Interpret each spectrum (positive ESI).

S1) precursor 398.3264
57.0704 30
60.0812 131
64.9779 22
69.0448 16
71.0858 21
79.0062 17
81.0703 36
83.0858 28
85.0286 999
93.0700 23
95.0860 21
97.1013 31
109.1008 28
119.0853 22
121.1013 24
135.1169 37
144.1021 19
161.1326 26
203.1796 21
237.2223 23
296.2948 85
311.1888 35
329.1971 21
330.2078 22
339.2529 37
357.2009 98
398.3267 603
CAR 16:1, C23H43NO4, [M+H]+; acylcarnitine by its class-specific fragments. Double-bond position and branching are not determined. RT 6.2 min.
Peak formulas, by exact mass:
  398.3267 = precursor
  296.2948 = C19H38NO+ (loss of C4H6O3)
  85.0286 = C4H5O2+
  60.0812 = C3H10N+

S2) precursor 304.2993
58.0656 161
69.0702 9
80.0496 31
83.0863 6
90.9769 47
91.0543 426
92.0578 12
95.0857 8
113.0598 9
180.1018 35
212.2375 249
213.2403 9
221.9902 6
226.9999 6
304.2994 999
Benzododecinium, CCCCCCCCCCCC[N+](C)(C)Cc1ccccc1 or a close isomer (C21H38N, [M]+). Class: Benzene and substituted derivatives. RT 6.2 min.
Candidates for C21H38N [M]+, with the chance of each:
  95% Benzododecinium, CCCCCCCCCCCC[N+](C)(C)Cc1ccccc1
  5% not listed
Peak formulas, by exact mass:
  304.2994 = precursor
  212.2375 = C14H30N+ (loss of C7H8)
  91.0543 = C7H7+
  80.0496 = C5H6N+
  58.0656 = C3H8N+

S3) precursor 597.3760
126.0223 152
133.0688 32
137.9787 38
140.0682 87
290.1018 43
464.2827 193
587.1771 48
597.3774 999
No annotation. RT 6.2 min.

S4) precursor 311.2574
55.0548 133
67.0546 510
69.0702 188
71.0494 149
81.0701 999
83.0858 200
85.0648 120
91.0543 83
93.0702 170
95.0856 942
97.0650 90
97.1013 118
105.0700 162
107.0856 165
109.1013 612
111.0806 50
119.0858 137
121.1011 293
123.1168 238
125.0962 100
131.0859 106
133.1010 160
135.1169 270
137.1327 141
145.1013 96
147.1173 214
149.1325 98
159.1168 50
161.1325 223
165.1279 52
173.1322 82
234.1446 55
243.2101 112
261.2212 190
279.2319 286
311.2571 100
Composition C19H35O3+; not identified further. RT 6.2 min.
Peak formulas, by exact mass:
  311.2571 = precursor
  279.2319 = C18H31O2+ (loss of CH4O)
  261.2212 = C18H29O+ (loss of CH6O2)
  243.2101 = C18H27+ (loss of CH8O3)
  165.1279 = C11H17O+ (loss of C8H18O2)
  161.1325 = C12H17+ (loss of C7H18O3)
  159.1168 = C12H15+ (loss of C7H20O3)
  149.1325 = C11H17+ (loss of C8H18O3)
  147.1173 = C11H15+ (loss of C8H20O3)
  145.1013 = C11H13+ (loss of C8H22O3)
  137.1327 = C10H17+ (loss of C9H18O3)
  135.1169 = C10H15+ (loss of C9H20O3)
  133.1010 = C10H13+ (loss of C9H22O3)
  131.0859 = C10H11+ (loss of C9H24O3)
  125.0962 = C8H13O+ (loss of C11H22O2)
  123.1168 = C9H15+ (loss of C10H20O3)
  121.1011 = C9H13+ (loss of C10H22O3)
  119.0858 = C9H11+ (loss of C10H24O3)
  111.0806 = C7H11O+
  109.1013 = C8H13+
  107.0856 = C8H11+
  105.0700 = C8H9+
  97.1013 = C7H13+
  97.0650 = C6H9O+
  95.0856 = C7H11+
  93.0702 = C7H9+
  91.0543 = C7H7+
  85.0648 = C5H9O+
  83.0858 = C6H11+
  81.0701 = C6H9+
  71.0494 = C4H7O+
  69.0702 = C5H9+
  67.0546 = C5H7+
  55.0548 = C4H7+

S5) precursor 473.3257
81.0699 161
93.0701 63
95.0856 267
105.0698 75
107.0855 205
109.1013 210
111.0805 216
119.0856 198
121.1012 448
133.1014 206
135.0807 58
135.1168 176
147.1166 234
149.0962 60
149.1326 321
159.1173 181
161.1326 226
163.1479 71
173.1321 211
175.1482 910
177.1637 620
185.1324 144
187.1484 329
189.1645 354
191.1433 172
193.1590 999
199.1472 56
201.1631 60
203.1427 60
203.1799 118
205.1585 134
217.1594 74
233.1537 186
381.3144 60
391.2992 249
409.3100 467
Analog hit: a known compound | C=C(C)C1CCC2(C(=O)O)CCC3(C)C(CCC4C5(C)CCC(=O)C(C)(C)C5C(O)CC43C)C12 | [M+H]+ | delta +1.9793 | +O -CH2. Ion C29H45O5+, neutral C29H44O5. The scaffold is a hypothesis. RT 6.1 min.
Peak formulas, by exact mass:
  409.3100 = C28H41O2+ (loss of CH2O2 + H2O)
  391.2992 = C28H39O+ (loss of CH6O4)
  233.1537 = C15H21O2+
  217.1594 = C15H21O+
  205.1585 = C14H21O+
  203.1799 = C15H23+
  203.1427 = C14H19O+
  201.1631 = C15H21+
  193.1590 = C13H21O+
  191.1433 = C13H19O+
  189.1645 = C14H21+
  187.1484 = C14H19+
  185.1324 = C14H17+
  177.1637 = C13H21+
  175.1482 = C13H19+
  173.1321 = C13H17+
  163.1479 = C12H19+
  161.1326 = C12H17+
  159.1173 = C12H15+
  149.1326 = C11H17+
  149.0962 = C10H13O+
  147.1166 = C11H15+
  135.1168 = C10H15+
  135.0807 = C9H11O+
  133.1014 = C10H13+
  121.1012 = C9H13+
  119.0856 = C9H11+
  111.0805 = C7H11O+
  109.1013 = C8H13+
  107.0855 = C8H11+
  105.0698 = C8H9+
  95.0856 = C7H11+
  93.0701 = C7H9+
  81.0699 = C6H9+

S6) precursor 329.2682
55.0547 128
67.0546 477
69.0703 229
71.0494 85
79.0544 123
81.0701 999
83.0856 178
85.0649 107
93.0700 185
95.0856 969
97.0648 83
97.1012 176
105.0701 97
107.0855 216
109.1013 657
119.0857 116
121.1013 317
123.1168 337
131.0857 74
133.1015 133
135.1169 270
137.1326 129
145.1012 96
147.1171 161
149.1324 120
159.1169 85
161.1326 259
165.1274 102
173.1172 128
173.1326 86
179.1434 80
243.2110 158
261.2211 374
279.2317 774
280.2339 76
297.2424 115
Ion C19H37O4+, likely [M+H]+ of C19H36O4; structure open. RT 6.2 min.
Peak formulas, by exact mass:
  297.2424 = C18H33O3+ (loss of CH4O)
  279.2317 = C18H31O2+ (loss of CH6O2)
  261.2211 = C18H29O+ (loss of CH8O3)
  243.2110 = C18H27+ (loss of CH10O4)
  179.1434 = C12H19O+ (loss of C7H18O3)
  173.1326 = C13H17+ (loss of C6H20O4)
  173.1172 = C9H17O3+ (loss of C10H20O)
  165.1274 = C11H17O+ (loss of C8H20O3)
  161.1326 = C12H17+ (loss of C7H20O4)
  159.1169 = C12H15+ (loss of C7H22O4)
  149.1324 = C11H17+ (loss of C8H20O4)
  147.1171 = C11H15+ (loss of C8H22O4)
  145.1012 = C11H13+ (loss of C8H24O4)
  137.1326 = C10H17+ (loss of C9H20O4)
  135.1169 = C10H15+ (loss of C9H22O4)
  133.1015 = C10H13+ (loss of C9H24O4)
  131.0857 = C10H11+ (loss of C9H26O4)
  123.1168 = C9H15+
  121.1013 = C9H13+
  119.0857 = C9H11+
  109.1013 = C8H13+
  107.0855 = C8H11+
  105.0701 = C8H9+
  97.1012 = C7H13+
  97.0648 = C6H9O+
  95.0856 = C7H11+
  93.0700 = C7H9+
  85.0649 = C5H9O+
  83.0856 = C6H11+
  81.0701 = C6H9+
  79.0544 = C6H7+
  71.0494 = C4H7O+
  69.0703 = C5H9+
  67.0546 = C5H7+
  55.0547 = C4H7+

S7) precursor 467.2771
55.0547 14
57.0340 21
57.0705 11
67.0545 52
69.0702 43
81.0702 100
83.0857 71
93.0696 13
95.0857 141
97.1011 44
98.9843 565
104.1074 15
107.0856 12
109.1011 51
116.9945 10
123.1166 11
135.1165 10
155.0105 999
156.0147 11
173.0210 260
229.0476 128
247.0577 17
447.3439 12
Composition C22H44O8P+; not identified further. Class: Glycerophospholipids. RT 6.1 min.
Peak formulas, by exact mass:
  229.0476 = C6H14O7P+
  173.0210 = C3H10O6P+
  155.0105 = C3H8O5P+
  109.1011 = C8H13+
  98.9843 = H4O4P+
  97.1011 = C7H13+
  95.0857 = C7H11+
  83.0857 = C6H11+
  81.0702 = C6H9+
  69.0702 = C5H9+
  67.0545 = C5H7+

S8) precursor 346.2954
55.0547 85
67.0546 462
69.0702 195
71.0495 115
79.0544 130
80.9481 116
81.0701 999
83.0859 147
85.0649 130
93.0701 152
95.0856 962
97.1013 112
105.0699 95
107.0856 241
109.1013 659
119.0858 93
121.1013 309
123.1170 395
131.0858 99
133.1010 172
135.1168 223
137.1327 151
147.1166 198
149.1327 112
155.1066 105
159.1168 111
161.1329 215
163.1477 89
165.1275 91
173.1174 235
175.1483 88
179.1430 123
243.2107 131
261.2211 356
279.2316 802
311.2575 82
Ion C19H40NO4+, likely [M+NH4]+ of C19H36O4; structure open. RT 6.2 min.
Peak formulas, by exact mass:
  311.2575 = C19H35O3+ (loss of H2O + NH3)
  279.2316 = C18H31O2+ (loss of CH9NO2)
  261.2211 = C18H29O+ (loss of CH11NO3)
  243.2107 = C18H27+ (loss of CH13NO4)
  179.1430 = C12H19O+ (loss of C7H21NO3)
  175.1483 = C13H19+ (loss of C6H21NO4)
  173.1174 = C9H17O3+ (loss of C10H23NO)
  165.1275 = C11H17O+ (loss of C8H23NO3)
  163.1477 = C12H19+ (loss of C7H21NO4)
  161.1329 = C12H17+ (loss of C7H23NO4)
  159.1168 = C12H15+ (loss of C7H25NO4)
  155.1066 = C9H15O2+ (loss of C10H25NO2)
  149.1327 = C11H17+ (loss of C8H23NO4)
  147.1166 = C11H15+ (loss of C8H25NO4)
  137.1327 = C10H17+
  135.1168 = C10H15+
  133.1010 = C10H13+
  131.0858 = C10H11+
  123.1170 = C9H15+
  121.1013 = C9H13+
  119.0858 = C9H11+
  109.1013 = C8H13+
  107.0856 = C8H11+
  105.0699 = C8H9+
  97.1013 = C7H13+
  95.0856 = C7H11+
  93.0701 = C7H9+
  85.0649 = C5H9O+
  83.0859 = C6H11+
  81.0701 = C6H9+
  79.0544 = C6H7+
  71.0495 = C4H7O+
  69.0702 = C5H9+
  67.0546 = C5H7+
  55.0547 = C4H7+
